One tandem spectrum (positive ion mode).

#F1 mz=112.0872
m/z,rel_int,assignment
112.0872,100.00,precursor
97.0763,0.73,
97.0636,0.74,
95.0605,9.00,C5H7N2+ loss of NH3
85.0762,7.70,C4H9N2+ loss of HCN
83.0605,4.92,C4H7N2+ loss of CH3N
81.0448,1.27,C4H5N2+ loss of CH5N
71.0605,18.51,C3H7N2+ loss of C2H3N
71.0368,0.55,
70.0653,14.93,C4H8N+ loss of CH2N2
69.0701,0.89,
69.0447,1.41,C3H5N2+ loss of C2H5N
68.0497,2.66,C4H6N+ loss of CH4N2
59.0607,1.45,C2H7N2+ loss of C3H3N
58.0655,0.95,C3H8N+ loss of C2H2N2
56.0498,3.31,C3H6N+ loss of C2H4N2
54.0342,2.78,C3H4N+ loss of C2H6N2
Annotation: The ion is C5H10N3+. (p = 1.00). Observed at 9.9 min.

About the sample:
Organism: Mus musculus
Mass spectrometer: Q Exactive
Study: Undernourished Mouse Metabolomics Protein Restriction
